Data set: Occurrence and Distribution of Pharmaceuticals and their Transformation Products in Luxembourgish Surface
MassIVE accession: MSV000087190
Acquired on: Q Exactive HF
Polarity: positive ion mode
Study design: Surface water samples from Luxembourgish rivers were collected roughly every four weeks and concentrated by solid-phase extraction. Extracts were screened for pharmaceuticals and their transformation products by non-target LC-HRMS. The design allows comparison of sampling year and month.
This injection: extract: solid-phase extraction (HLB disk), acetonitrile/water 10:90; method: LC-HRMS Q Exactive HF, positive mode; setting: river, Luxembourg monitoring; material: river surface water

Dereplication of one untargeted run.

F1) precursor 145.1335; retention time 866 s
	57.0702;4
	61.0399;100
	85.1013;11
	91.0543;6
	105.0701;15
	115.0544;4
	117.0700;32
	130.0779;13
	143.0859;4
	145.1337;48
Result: Ion C7H17N2O+, likely [M+H]+ of C7H16N2O; structure open. (p = 0.99).
Candidates for C7H16N2O [M+H]+, with the chance of each: N-hexyl-N-methylnitrous amide, CCCCCCN(C)N=O: 0.10; none of these: 0.90

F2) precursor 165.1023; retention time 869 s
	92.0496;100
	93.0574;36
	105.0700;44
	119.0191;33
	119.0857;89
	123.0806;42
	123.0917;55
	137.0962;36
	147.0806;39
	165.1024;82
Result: Fragments: 123.0917 C7H11N2+, 123.0806 C8H11O+, 105.0700 C8H9+, 92.0496 C6H6N+. Ion C9H13N2O+, likely [M+H]+ of C9H12N2O; structure open. (p = 0.98)

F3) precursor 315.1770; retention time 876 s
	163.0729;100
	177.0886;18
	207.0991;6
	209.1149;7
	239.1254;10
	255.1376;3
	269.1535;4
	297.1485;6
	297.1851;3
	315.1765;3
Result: Not annotated.

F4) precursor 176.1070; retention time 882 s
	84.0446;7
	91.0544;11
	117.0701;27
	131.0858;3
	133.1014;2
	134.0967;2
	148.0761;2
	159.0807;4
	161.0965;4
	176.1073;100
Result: Fragments: 117.0701 C9H9+, 91.0544 C7H7+, 84.0446 C4H6NO+. Ion C11H14NO+, likely [M+H]+ of C11H13NO; structure open. (p = 0.91).
Candidates, with the chance of each: O=C1CCC(Cc2ccccc2)N1 as [M+H]+: 0.20; 4-amino-5-phenylpentanoic acid, NC(CCC(=O)O)Cc1ccccc1 as [M+H-H2O]+: 0.03; none of these: 0.77

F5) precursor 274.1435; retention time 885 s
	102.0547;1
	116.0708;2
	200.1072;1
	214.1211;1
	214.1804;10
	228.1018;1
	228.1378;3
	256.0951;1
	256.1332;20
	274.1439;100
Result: Main product ions: 256.1332 C16H18NO2+, 228.1378 C15H18NO+, 200.1072 C13H14NO+, 116.0708 C5H10NO2+. Ion formula C16H20NO3+; adduct and structure open. (p = 0.99)

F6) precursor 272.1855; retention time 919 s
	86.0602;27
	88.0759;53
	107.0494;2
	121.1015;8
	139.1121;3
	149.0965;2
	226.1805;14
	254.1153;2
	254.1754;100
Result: Main product ions: 254.1754 C14H24NO3+, 226.1805 C13H24NO2+, 88.0759 C4H10NO+, 86.0602 C4H8NO+. Ion C14H26NO4+, likely [M+H]+ of C14H25NO4; structure open. Likely class: Fatty Acyls. (p = 0.97).
Candidates for C14H25NO4 [M+H]+, with the chance of each: O=C(O)CCCCCCCCC(=O)N1CCOCC1 (in silico): 0.16; none of these: 0.84

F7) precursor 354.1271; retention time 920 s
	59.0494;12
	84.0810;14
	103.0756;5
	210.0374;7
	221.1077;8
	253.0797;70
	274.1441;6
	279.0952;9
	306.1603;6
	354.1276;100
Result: Main product ions: 253.0797 C15H13N2S+, 84.0810 C5H10N+, 59.0494 C3H7O+. Ion C19H20N3O2S+, likely [M+H]+ of C19H19N3O2S; structure open. (p = 0.97).
Candidates for C19H19N3O2S [M+H]+, with the chance of each: O=C(O)CN1CCN(C2=Nc3ccccc3Sc3ccccc32)CC1 (in silico): 0.22; none of these: 0.78

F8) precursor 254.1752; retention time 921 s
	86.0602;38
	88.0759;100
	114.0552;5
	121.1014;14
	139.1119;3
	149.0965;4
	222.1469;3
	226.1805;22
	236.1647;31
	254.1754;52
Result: Fragments: 236.1647 C14H22NO2+, 226.1805 C13H24NO2+, 88.0759 C4H10NO+, 86.0602 C4H8NO+. Ion formula C14H24NO3+; adduct and structure open. (p = 1.00) Co-elutes with F6, which gives this ion as a fragment: possibly formed in the source.

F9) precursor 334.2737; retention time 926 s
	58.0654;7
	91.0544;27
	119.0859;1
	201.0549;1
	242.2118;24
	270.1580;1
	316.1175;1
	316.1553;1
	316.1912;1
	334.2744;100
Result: Assigned ions: 242.2118 C14H28NO2+, 91.0544 C7H7+, 58.0654 C3H8N+. Ion C21H36NO2+, likely [M]+ of C21H36NO2; structure open. (p = 0.98).
Candidates for C21H36NO2 [M]+, with the chance of each: C[N+](C)(CCCCCCCCCCCC(=O)O)Cc1ccccc1 (in silico): 0.20; none of these: 0.80

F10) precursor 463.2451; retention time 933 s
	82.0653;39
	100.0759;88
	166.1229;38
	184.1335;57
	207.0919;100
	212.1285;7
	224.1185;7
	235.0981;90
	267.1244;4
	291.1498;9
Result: Peaks explained: 235.0981 C14H11N4+, 207.0919 C14H11N2+, 184.1335 C10H18NO2+, 100.0759 C5H10NO+. Ion C25H31N6O3+, likely [M+H]+ of C25H30N6O3; structure open. (p = 0.97)

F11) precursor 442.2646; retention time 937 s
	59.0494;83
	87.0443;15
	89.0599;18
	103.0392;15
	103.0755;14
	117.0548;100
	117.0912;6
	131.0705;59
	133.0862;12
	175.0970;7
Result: Fragments: 131.0705 C6H11O3+, 117.0548 C5H9O3+, 89.0599 C4H9O2+, 59.0494 C3H7O+. Ion C19H40NO10+, likely [M+NH4]+ of C19H36O10; structure open. (p = 0.92)

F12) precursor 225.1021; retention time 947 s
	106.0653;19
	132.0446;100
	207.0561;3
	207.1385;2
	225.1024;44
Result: Fragment formulas: 132.0446 C8H6NO+, 106.0653 C7H8N+. Ion formula C14H13N2O+; adduct and structure open. (p = 1.00)

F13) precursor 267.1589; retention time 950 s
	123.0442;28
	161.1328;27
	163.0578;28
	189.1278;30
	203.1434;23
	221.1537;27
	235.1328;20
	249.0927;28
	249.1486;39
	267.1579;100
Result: Ion formula C15H23O4+; adduct and structure open. (p = 1.00)

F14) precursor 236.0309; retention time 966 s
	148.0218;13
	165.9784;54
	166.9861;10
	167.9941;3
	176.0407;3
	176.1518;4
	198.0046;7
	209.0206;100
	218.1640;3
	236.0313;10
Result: Peaks explained: 209.0206 C9H9N2S2+, 165.9784 C7H4NS2+. Ion C10H10N3S2+, likely [M+H]+ of C10H9N3S2; structure open. (p = 0.77).
Candidates for C10H9N3S2 [M+H]+, with the chance of each: 2-amino-3-(1,3-benzothiazol-2-ylsulfanyl)propanenitrile, N#CC(N)CSc1nc2ccccc2s1: 0.30; none of these: 0.70

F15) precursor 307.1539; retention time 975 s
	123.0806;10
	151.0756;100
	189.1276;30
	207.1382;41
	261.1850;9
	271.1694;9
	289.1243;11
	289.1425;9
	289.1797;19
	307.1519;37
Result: Assigned ions: 207.1382 C13H19O2+, 189.1276 C13H17O+, 151.0756 C9H11O2+, 123.0806 C8H11O+. Ion formula C17H23O5+; adduct and structure open. (p = 1.00)

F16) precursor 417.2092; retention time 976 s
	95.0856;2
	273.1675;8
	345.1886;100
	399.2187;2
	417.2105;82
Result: Main product ions: 345.1886 C15H30NaO7+, 273.1675 C12H26NaO5+. Ion C18H34NaO9+, likely [M+Na]+ of C18H34O9; structure open. (p = 0.92).
Candidates for C18H34O9 [M+Na]+, with the chance of each: O=C(O)CCOCCCOCCCOCCCOCCCOCCC(=O)O (in silico): 0.15; C=CCOCCOCCOCCOCCOCCOCCOCCC(=O)O: 0.08; none of these: 0.77

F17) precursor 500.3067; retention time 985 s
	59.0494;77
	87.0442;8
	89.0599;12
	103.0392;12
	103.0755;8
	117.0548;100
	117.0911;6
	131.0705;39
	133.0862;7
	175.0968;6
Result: Fragment formulas: 131.0705 C6H11O3+, 117.0548 C5H9O3+, 59.0494 C3H7O+. Ion C22H46NO11+, likely [M+NH4]+ of C22H42O11; structure open. (p = 0.96)

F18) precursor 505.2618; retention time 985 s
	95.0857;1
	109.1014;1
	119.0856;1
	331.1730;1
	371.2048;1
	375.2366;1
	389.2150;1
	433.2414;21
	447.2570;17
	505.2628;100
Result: Fragments: 447.2570 C20H40NaO9+, 433.2414 C19H38NaO9+, 389.2150 C17H34NaO8+. Ion C22H42NaO11+, likely [M+Na]+ of C22H42O11; structure open. Likely class: Carboxylic acids and derivatives. (p = 0.99).
Candidates for C22H42O11 [M+Na]+, with the chance of each: C=CCOCCOCCOCCOCCOCCOCCOCCOCCOCCC(=O)O: 0.42; CCCCCC(=O)OCCOCCOCCOCCOCCOCCOCCOCC(=O)O: 0.17; O=C(O)CCOCCOCCOCCOCCOCCOCCOCCOC1CCCCO1: 0.08; none of these: 0.33

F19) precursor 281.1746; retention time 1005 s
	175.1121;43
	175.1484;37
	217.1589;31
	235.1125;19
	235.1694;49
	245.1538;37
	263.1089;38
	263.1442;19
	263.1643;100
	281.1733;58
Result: Unknown.

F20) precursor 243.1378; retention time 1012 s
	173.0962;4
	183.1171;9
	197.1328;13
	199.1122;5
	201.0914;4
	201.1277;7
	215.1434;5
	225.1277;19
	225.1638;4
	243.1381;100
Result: Fragments: 225.1277 C16H17O+, 215.1434 C15H19O+, 201.1277 C14H17O+, 199.1122 C14H15O+, 197.1328 C15H17+, 183.1171 C14H15+. Ion formula C16H19O2+; adduct and structure open. (p = 1.00)

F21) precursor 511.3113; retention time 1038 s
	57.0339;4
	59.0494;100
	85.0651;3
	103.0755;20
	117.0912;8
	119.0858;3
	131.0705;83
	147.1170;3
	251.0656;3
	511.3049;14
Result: Main product ions: 131.0705 C6H11O3+, 103.0755 C5H11O2+, 59.0494 C3H7O+. Ion formula C24H47O11+; adduct and structure open. (p = 0.98)

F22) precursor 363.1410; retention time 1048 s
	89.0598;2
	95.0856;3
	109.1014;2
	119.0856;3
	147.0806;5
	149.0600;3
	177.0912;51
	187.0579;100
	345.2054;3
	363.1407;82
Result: Assigned ions: 187.0579 C6H12NaO5+, 177.0912 C11H13O2+, 147.0806 C10H11O+. Ion C17H24NaO7+, likely [M+Na]+ of C17H24O7; structure open. (p = 0.91)

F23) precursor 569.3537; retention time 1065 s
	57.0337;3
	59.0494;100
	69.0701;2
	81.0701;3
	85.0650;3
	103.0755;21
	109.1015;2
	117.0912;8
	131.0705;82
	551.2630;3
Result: Peaks explained: 131.0705 C6H11O3+, 117.0912 C6H13O2+, 103.0755 C5H11O2+, 59.0494 C3H7O+. Ion C27H53O12+, likely [M+H]+ of C27H52O12; structure open. (p = 0.75)

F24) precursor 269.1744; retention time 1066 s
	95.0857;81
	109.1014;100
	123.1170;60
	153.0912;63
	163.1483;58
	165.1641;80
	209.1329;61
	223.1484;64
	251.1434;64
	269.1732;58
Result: Main product ions: 165.1641 C12H21+, 153.0912 C9H13O2+, 109.1014 C8H13+, 95.0857 C7H11+. Ion formula C15H25O4+; adduct and structure open. (p = 0.98)

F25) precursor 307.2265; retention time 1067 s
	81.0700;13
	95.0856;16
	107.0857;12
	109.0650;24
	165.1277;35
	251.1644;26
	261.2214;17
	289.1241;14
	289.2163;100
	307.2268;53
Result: Main product ions: 289.2163 C19H29O2+, 165.1277 C11H17O+. Ion formula C19H31O3+; adduct and structure open. (p = 1.00).
Candidates for C19H30O3 [M+H]+, with the chance of each: 9-(3-methyl-5-pentylfuran-2-yl)non-8-enoic acid, CCCCCc1cc(C)c(C=CCCCCCCC(=O)O)o1: 0.17; none of these: 0.83

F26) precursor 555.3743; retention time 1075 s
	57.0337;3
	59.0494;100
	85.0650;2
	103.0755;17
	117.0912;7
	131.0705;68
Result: Ion formula C27H55O11+; adduct and structure open. (p = 0.96)

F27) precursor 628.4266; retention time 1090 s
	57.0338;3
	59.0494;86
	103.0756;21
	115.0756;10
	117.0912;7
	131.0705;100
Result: Fragment formulas: 131.0705 C6H11O3+, 115.0756 C6H11O2+, 103.0756 C5H11O2+, 59.0494 C3H7O+. Ion C30H62NO12+, likely [M+NH4]+ of C30H58O12; structure open. (p = 0.98)

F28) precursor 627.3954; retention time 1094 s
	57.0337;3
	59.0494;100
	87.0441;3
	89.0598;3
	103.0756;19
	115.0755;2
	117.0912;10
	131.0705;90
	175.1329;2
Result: Main product ions: 131.0705 C6H11O3+, 117.0912 C6H13O2+, 103.0756 C5H11O2+, 59.0494 C3H7O+. Ion formula C30H59O13+; adduct and structure open. (p = 0.91)

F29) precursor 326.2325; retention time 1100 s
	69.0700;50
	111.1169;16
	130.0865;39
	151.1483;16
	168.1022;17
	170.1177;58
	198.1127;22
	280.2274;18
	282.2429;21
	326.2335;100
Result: Assigned ions: 282.2429 C17H32NO2+, 280.2274 C17H30NO2+, 198.1127 C10H16NO3+, 170.1177 C9H16NO2+, 130.0865 C6H12NO2+, 69.0700 C5H9+. Ion formula C18H32NO4+; adduct and structure open. (p = 0.98)

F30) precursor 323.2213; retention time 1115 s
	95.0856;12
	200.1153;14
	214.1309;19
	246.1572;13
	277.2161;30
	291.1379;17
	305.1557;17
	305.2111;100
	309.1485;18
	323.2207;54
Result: Peaks explained: 305.2111 C19H29O3+, 277.2161 C18H29O2+. Ion formula C19H31O4+; adduct and structure open. (p = 0.98)

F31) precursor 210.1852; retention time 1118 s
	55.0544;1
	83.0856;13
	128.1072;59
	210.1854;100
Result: Main product ions: 128.1072 C7H14NO+, 83.0856 C6H11+. Ion formula C13H24NO+; adduct and structure open. (p = 1.00)

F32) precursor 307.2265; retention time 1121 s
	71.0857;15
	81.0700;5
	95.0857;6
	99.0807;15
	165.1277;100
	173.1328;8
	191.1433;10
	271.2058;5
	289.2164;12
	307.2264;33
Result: Fragment formulas: 165.1277 C11H17O+, 99.0807 C6H11O+, 71.0857 C5H11+. Ion formula C19H31O3+; adduct and structure open. (p = 1.00).
Candidates for C19H30O3 [M+H]+, with the chance of each: 9-(3-methyl-5-pentylfuran-2-yl)non-8-enoic acid, CCCCCc1cc(C)c(C=CCCCCCCC(=O)O)o1: 0.17; none of these: 0.83

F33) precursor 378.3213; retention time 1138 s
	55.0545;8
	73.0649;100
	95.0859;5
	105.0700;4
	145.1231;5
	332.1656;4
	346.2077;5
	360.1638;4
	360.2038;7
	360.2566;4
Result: Fragment formulas: 145.1231 C8H17O2+, 95.0859 C7H11+, 73.0649 C4H9O+, 55.0545 C4H7+. Ion formula C20H44NO5+; adduct and structure open. (p = 0.98).
Candidates, with the chance of each: 1,6,11,16,21-pentaoxacyclopentacosane, C1CCOCCCCOCCCCOCCCCOCCCCOC1 as [M+NH4]+: 0.49; 4-[4-[4-[4-(4-aminobutoxy)butoxy]butoxy]butoxy]butan-1-ol, NCCCCOCCCCOCCCCOCCCCOCCCCO as [M+H]+: 0.06; none of these: 0.45

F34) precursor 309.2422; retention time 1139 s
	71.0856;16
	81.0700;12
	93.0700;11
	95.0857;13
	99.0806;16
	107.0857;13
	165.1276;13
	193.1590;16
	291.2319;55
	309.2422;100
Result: Peaks explained: 291.2319 C19H31O2+, 193.1590 C13H21O+, 71.0856 C5H11+. Ion formula C19H33O3+; adduct and structure open. (p = 1.00)

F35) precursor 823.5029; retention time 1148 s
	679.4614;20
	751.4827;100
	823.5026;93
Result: Unassigned.

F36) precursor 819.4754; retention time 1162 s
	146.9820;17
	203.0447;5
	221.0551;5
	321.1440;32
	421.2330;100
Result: Peaks explained: 421.2330 C18H39NaO7P+, 321.1440 C12H27NaO6P+, 221.0551 C6H15NaO5P+. Ion formula C36H78NaO14P2+; adduct and structure open. (p = 0.99)

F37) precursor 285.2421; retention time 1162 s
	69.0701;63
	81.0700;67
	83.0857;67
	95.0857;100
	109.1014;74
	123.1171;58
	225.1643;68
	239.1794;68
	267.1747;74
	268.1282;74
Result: Ion formula C17H33O3+; adduct and structure open. (p = 0.93)

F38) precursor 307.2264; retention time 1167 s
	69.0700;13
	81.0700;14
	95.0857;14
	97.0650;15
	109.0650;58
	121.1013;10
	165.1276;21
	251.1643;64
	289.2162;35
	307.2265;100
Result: Peaks explained: 289.2162 C19H29O2+, 251.1643 C15H23O3+, 109.0650 C7H9O+, 97.0650 C6H9O+. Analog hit: Nootkatone | C=C(C)C1CCC2=CC(=O)CC(C)C2(C)C1 | [M+H]+ | delta +88.0524 | +C4H8O2. Ion C19H31O3+, neutral C19H30O3. The scaffold is a hypothesis.
